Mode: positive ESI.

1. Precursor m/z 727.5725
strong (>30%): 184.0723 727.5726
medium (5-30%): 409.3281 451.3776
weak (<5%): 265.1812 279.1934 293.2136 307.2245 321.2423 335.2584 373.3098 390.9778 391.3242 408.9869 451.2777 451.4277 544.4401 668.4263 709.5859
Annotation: sphingomyelin; SM 36:3;O2; C41H79N2O6P; [M+H]+. RT 333 s.
Peaks:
m/z 184.0723 C5H15NO4P+
m/z 373.3098 C25H41O2+
m/z 727.5726 C41H80N2O6P+ (precursor)

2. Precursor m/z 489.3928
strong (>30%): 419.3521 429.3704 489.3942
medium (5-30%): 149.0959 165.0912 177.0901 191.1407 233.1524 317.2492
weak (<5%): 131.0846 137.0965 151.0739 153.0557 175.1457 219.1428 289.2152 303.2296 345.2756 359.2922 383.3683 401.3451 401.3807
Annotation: The ion is C31H53O4+. Confidence 0.98. RT 341 s.
Peaks:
m/z 131.0846 C10H11+
m/z 137.0965 C9H13O+
m/z 149.0959 C10H13O+
m/z 153.0557 C8H9O3+
m/z 165.0912 C10H13O2+
m/z 177.0901 C11H13O2+
m/z 233.1524 C15H21O2+
m/z 289.2152 C19H29O2+
m/z 317.2492 C21H33O2+
m/z 383.3683 C28H47+
m/z 401.3807 C28H49O+ (loss of C3H4O3)
m/z 419.3521 C27H47O3+ (loss of C4H6O)
m/z 429.3704 C29H49O2+ (loss of C2H4O2)
m/z 489.3942 C31H53O4+ (precursor)

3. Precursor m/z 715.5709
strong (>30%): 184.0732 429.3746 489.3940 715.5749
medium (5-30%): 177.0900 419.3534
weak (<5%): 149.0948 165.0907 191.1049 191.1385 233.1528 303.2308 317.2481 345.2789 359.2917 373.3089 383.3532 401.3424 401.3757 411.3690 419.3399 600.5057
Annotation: Level 3: SM 35:2;O2 | C40H79N2O6P | [M+H]+. RT 342 s.
Peaks:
m/z 177.0900 C11H13O2+
m/z 184.0732 C5H15NO4P+
m/z 345.2789 C23H37O2+
m/z 419.3534 C27H47O3+
m/z 715.5749 C40H80N2O6P+ (precursor)

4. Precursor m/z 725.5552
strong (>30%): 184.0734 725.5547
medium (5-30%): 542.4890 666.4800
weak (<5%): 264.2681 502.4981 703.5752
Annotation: Lipid SM 36:4;O2 (C41H77N2O6P, [M+H]+); chains and positions are not fixed. Confidence 0.92. RT 349 s.
Peaks:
m/z 184.0734 C5H15NO4P+
m/z 725.5547 C41H78N2O6P+ (precursor)

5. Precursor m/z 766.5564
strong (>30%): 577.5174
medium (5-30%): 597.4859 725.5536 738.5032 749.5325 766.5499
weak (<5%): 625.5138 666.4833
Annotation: Fragments are those of a phosphatidylglycerol (or its isomer BMP). Mass fits PG 34:1, C40H77O10P, as [M+NH4]+. RT 350 s.
Peaks:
m/z 577.5174 C37H69O4+
m/z 749.5325 C40H78O10P+ (loss of NH3)

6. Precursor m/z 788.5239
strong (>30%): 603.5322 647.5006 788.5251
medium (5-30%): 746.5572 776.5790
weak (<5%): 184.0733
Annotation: [M+H]+ of PE 40:8, C45H74NO8P (rule-based lipid annotation). RT 357 s.
Peaks:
m/z 603.5322 C39H71O4+
m/z 788.5251 C45H75NO8P+ (precursor)

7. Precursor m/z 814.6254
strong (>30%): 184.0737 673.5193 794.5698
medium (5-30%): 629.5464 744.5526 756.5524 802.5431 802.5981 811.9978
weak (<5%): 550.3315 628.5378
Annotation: PC 38:2, C46H88NO8P, [M+H]+; phosphatidylcholine by its class-specific fragments. Sum composition; the individual chains are not resolved. RT 363 s.
Peaks:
m/z 184.0737 C5H15NO4P+
m/z 629.5464 C41H73O4+
m/z 673.5193 C38H74O7P+
m/z 744.5526 C41H79NO8P+ (loss of C5H10)
m/z 756.5524 C42H79NO8P+ (loss of C4H10)

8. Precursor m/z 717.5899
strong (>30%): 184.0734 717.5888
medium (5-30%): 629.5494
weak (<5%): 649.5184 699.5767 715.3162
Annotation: SM 35:1;O2, C40H81N2O6P, [M+H]+; sphingomyelin by its class-specific fragments. RT 367 s.
Peaks:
m/z 184.0734 C5H15NO4P+
m/z 717.5888 C40H82N2O6P+ (precursor)

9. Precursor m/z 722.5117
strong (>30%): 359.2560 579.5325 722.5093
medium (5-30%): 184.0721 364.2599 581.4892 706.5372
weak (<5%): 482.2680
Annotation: The ion is C41H73NO7P+. Class: Glycerophospholipids. Confidence 0.97. RT 379 s.
Peaks:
m/z 184.0721 C5H15NO4P+
m/z 359.2560 C23H35O3+
m/z 364.2599 C18H39NO4P+
m/z 579.5325 C37H71O4+
m/z 722.5093 C41H73NO7P+ (precursor)

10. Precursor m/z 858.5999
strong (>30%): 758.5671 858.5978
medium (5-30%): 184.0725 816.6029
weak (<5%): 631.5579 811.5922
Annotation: Fragments are those of a phosphatidylcholine. Mass fits PC 42:8, C50H84NO8P, as [M+H]+. RT 380 s.
Peaks:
m/z 184.0725 C5H15NO4P+
m/z 816.6029 C49H85O7P+•
m/z 858.5978 C50H85NO8P+ (precursor)

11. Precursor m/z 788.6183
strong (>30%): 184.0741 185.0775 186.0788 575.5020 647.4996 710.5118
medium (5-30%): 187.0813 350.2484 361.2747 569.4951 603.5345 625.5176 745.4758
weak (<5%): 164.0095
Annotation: PC 36:1, C44H86NO8P, [M+H]+; phosphatidylcholine by its class-specific fragments. RT 385 s.
Peaks:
m/z 184.0741 C5H15NO4P+
m/z 350.2484 C24H32NO+
m/z 361.2747 C23H37O3+
m/z 575.5020 C37H67O4+
m/z 603.5345 C39H71O4+
m/z 647.4996 C36H72O7P+

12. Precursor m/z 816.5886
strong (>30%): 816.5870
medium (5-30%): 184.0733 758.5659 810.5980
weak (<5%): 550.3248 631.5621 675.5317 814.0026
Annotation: ether phosphatidylcholine; PC O-40:8; C48H82NO7P; [M+H]+. RT 393 s.
Peaks:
m/z 184.0733 C5H15NO4P+
m/z 758.5659 C46H79O6P+•
m/z 816.5870 C48H83NO7P+ (precursor)

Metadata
Species: Rattus norvegicus
Preparation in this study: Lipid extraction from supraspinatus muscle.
Health: rotator cuff tear
Setting: left shoulder
Material: supraspinatus muscle
Time: 60 days after surgery
Dataset: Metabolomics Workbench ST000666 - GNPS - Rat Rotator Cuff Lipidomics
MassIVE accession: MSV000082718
